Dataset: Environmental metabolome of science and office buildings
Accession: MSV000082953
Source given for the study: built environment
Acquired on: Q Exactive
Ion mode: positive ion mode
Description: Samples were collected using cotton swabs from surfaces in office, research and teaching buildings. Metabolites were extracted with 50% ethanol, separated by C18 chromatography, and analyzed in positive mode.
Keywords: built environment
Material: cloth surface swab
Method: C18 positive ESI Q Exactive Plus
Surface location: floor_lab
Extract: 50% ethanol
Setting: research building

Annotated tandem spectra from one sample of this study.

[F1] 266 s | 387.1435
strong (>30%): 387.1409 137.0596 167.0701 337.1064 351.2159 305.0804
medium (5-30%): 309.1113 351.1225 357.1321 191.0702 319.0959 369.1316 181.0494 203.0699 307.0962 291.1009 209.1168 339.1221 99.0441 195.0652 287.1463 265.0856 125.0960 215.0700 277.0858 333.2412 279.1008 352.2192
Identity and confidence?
No annotation.

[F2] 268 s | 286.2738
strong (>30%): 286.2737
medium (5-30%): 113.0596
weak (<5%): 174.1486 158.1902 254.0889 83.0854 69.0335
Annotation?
Ion C17H36NO2+, likely [M]+ of C17H36NO2; structure open. Class: Fatty Acyls.
Structure candidates for C17H36NO2 [M]+, most likely first: CCCCCCCC[N+](C)(C)CCCCCCC(=O)O (in silico), p=0.14 | something else, p=0.86
Peaks: 286.2737 = precursor | 174.1486 = C9H20NO2+ (C8H16 lost) | 158.1902 = C10H24N+ (C7H12O2 lost) | 113.0596 = C6H9O2+ (C11H27N lost) | 83.0854 = C6H11+ | 69.0335 = C4H5O+

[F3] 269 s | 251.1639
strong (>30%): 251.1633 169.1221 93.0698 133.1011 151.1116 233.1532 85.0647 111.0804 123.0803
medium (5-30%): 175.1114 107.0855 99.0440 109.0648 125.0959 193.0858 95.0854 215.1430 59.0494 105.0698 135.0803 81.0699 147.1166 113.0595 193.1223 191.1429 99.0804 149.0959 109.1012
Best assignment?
Composition C15H23O3+; not identified further.
Peaks: 251.1633 = precursor | 233.1532 = C15H21O2+ (H2O lost) | 215.1430 = C15H19O+ (2 H2O lost) | 193.1223 = C12H17O2+ (C3H6O lost) | 193.0858 = C11H13O3+ (C4H10 lost) | 191.1429 = C13H19O+ (C2H4O2 lost) | 175.1114 = C12H15O+ (C3H8O2 lost) | 169.1221 = C10H17O2+ (C5H6O lost) | 151.1116 = C10H15O+ (C5H8O2 lost) | 149.0959 = C10H13O+ (C5H10O2 lost) | 147.1166 = C11H15+ (C4H8O3 lost) | 135.0803 = C9H11O+ (C6H12O2 lost) | 133.1011 = C10H13+ (C5H10O3 lost) | 125.0959 = C8H13O+ (C7H10O2 lost) | 123.0803 = C8H11O+ (C7H12O2 lost) | 113.0595 = C6H9O2+ (C9H14O lost) | 111.0804 = C7H11O+ (C8H12O2 lost) | 109.1012 = C8H13+ (C7H10O3 lost) | 109.0648 = C7H9O+ (C8H14O2 lost) | 107.0855 = C8H11+ (C7H12O3 lost) | 105.0698 = C8H9+ (C7H14O3 lost) | 99.0804 = C6H11O+ (C9H12O2 lost) | 99.0440 = C5H7O2+ (C10H16O lost) | 95.0854 = C7H11+ (C8H12O3 lost) | 93.0698 = C7H9+ (C8H14O3 lost) | 85.0647 = C5H9O+ (C10H14O2 lost) | 81.0699 = C6H9+ (C9H14O3 lost) | 59.0494 = C3H7O+ (C12H16O2 lost)

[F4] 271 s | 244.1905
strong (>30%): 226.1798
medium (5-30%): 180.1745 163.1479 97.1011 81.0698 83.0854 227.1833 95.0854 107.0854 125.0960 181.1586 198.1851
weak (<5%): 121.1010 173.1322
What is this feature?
Ion C13H26NO3+, likely [M+H]+ of C13H25NO3; structure open. Class: Fatty Acyls.
Structure candidates for C13H25NO3 [M+H]+, most likely first: 13-amino-13-oxotridecanoic acid, NC(=O)CCCCCCCCCCCC(=O)O (in silico), p=0.21 | something else, p=0.79
Peaks: 226.1798 = C13H24NO2+ (H2O lost) | 198.1851 = C12H24NO+ (CH2O2 lost) | 181.1586 = C12H21O+ (CH5NO2 lost) | 180.1745 = C12H22N+ (CH2O2 + H2O lost) | 173.1322 = C13H17+ (H9NO3 lost) | 163.1479 = C12H19+ (CH7NO3 lost) | 125.0960 = C8H13O+ (C5H13NO2 lost) | 121.1010 = C9H13+ (C4H13NO3 lost) | 107.0854 = C8H11+ (C5H15NO3 lost) | 97.1011 = C7H13+ (C6H13NO3 lost) | 95.0854 = C7H11+ (C6H15NO3 lost) | 83.0854 = C6H11+ (C7H15NO3 lost) | 81.0698 = C6H9+ (C7H17NO3 lost)

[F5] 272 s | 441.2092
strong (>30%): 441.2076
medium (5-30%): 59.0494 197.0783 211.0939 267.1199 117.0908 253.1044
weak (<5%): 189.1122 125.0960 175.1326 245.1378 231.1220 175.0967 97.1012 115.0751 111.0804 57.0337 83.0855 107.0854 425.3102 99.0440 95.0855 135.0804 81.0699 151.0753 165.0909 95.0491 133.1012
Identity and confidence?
Ion C20H34NaO9+, likely [M+Na]+ of C20H34O9; structure open.
Peaks: 441.2076 = precursor | 267.1199 = C12H20NaO5+ (C8H14O4 lost) | 253.1044 = C11H18NaO5+ (C9H16O4 lost) | 245.1378 = C12H21O5+ (C8H13NaO4 lost) | 231.1220 = C11H19O5+ | 211.0939 = C9H16NaO4+ | 197.0783 = C8H14NaO4+ | 189.1122 = C9H17O4+ | 175.1326 = C9H19O3+ | 175.0967 = C8H15O4+ | 165.0909 = C10H13O2+ | 151.0753 = C9H11O2+ | 135.0804 = C9H11O+ | 133.1012 = C10H13+ | 125.0960 = C8H13O+ | 117.0908 = C6H13O2+ | 115.0751 = C6H11O2+ | 111.0804 = C7H11O+ | 107.0854 = C8H11+ | 99.0440 = C5H7O2+ | 97.1012 = C7H13+ | 95.0855 = C7H11+ | 95.0491 = C6H7O+ | 83.0855 = C6H11+ | 81.0699 = C6H9+ | 59.0494 = C3H7O+ | 57.0337 = C3H5O+

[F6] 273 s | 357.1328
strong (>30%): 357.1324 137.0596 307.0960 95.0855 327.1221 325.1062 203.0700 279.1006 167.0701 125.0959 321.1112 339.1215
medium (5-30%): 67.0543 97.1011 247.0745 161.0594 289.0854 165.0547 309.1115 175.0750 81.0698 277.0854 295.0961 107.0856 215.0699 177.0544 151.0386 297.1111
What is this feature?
Composition C20H21O6+; not identified further.
Peaks: 357.1324 = precursor | 339.1215 = C20H19O5+ (H2O lost) | 327.1221 = C19H19O5+ (CH2O lost) | 325.1062 = C19H17O5+ (CH4O lost) | 321.1112 = C20H17O4+ (2 H2O lost) | 309.1115 = C19H17O4+ (CH4O2 lost) | 307.0960 = C19H15O4+ (CH6O2 lost) | 297.1111 = C18H17O4+ (C2H4O2 lost) | 295.0961 = C18H15O4+ (C2H6O2 lost) | 289.0854 = C19H13O3+ (CH8O3 lost) | 279.1006 = C18H15O3+ (C2H6O3 lost) | 277.0854 = C18H13O3+ (C2H8O3 lost) | 247.0745 = C17H11O2+ (C3H10O4 lost) | 215.0699 = C13H11O3+ (C7H10O3 lost) | 203.0700 = C12H11O3+ (C8H10O3 lost) | 177.0544 = C10H9O3+ (C10H12O3 lost) | 175.0750 = C11H11O2+ (C9H10O4 lost) | 167.0701 = C9H11O3+ (C11H10O3 lost) | 165.0547 = C9H9O3+ (C11H12O3 lost) | 161.0594 = C10H9O2+ (C10H12O4 lost) | 151.0386 = C8H7O3+ | 137.0596 = C8H9O2+ | 125.0959 = C8H13O+ | 107.0856 = C8H11+ | 97.1011 = C7H13+ | 95.0855 = C7H11+ | 81.0698 = C6H9+ | 67.0543 = C5H7+

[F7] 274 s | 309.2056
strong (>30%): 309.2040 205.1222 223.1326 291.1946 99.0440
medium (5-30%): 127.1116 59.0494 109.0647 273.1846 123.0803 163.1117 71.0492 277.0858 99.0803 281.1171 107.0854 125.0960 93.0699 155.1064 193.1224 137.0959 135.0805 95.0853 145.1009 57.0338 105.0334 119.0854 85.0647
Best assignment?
Composition C18H29O4+; not identified further.
Peaks: 309.2040 = precursor | 291.1946 = C18H27O3+ (H2O lost) | 273.1846 = C18H25O2+ (2 H2O lost) | 223.1326 = C13H19O3+ (C5H10O lost) | 205.1222 = C13H17O2+ (C5H12O2 lost) | 193.1224 = C12H17O2+ (C6H12O2 lost) | 163.1117 = C11H15O+ (C7H14O3 lost) | 155.1064 = C9H15O2+ (C9H14O2 lost) | 145.1009 = C11H13+ (C7H16O4 lost) | 137.0959 = C9H13O+ (C9H16O3 lost) | 135.0805 = C9H11O+ (C9H18O3 lost) | 127.1116 = C8H15O+ (C10H14O3 lost) | 125.0960 = C8H13O+ (C10H16O3 lost) | 123.0803 = C8H11O+ (C10H18O3 lost) | 119.0854 = C9H11+ (C9H18O4 lost) | 109.0647 = C7H9O+ | 107.0854 = C8H11+ | 105.0334 = C7H5O+ | 99.0803 = C6H11O+ | 99.0440 = C5H7O2+ | 95.0853 = C7H11+ | 93.0699 = C7H9+ | 85.0647 = C5H9O+ | 71.0492 = C4H7O+ | 59.0494 = C3H7O+ | 57.0338 = C3H5O+

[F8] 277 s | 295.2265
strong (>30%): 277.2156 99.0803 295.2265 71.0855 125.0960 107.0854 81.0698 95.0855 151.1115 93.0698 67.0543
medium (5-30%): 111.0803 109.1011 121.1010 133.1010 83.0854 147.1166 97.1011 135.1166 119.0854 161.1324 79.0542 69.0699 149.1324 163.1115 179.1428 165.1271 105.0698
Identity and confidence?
Composition C18H31O3+; not identified further.
Peaks: 295.2265 = precursor | 277.2156 = C18H29O2+ (H2O lost) | 179.1428 = C12H19O+ (C6H12O2 lost) | 165.1271 = C11H17O+ (C7H14O2 lost) | 163.1115 = C11H15O+ (C7H16O2 lost) | 161.1324 = C12H17+ (C6H14O3 lost) | 151.1115 = C10H15O+ (C8H16O2 lost) | 149.1324 = C11H17+ (C7H14O3 lost) | 147.1166 = C11H15+ (C7H16O3 lost) | 135.1166 = C10H15+ (C8H16O3 lost) | 133.1010 = C10H13+ (C8H18O3 lost) | 125.0960 = C8H13O+ (C10H18O2 lost) | 121.1010 = C9H13+ (C9H18O3 lost) | 119.0854 = C9H11+ (C9H20O3 lost) | 111.0803 = C7H11O+ (C11H20O2 lost) | 109.1011 = C8H13+ (C10H18O3 lost) | 107.0854 = C8H11+ (C10H20O3 lost) | 105.0698 = C8H9+ (C10H22O3 lost) | 99.0803 = C6H11O+ (C12H20O2 lost) | 97.1011 = C7H13+ (C11H18O3 lost) | 95.0855 = C7H11+ | 93.0698 = C7H9+ | 83.0854 = C6H11+ | 81.0698 = C6H9+ | 79.0542 = C6H7+ | 71.0855 = C5H11+ | 69.0699 = C5H9+ | 67.0543 = C5H7+
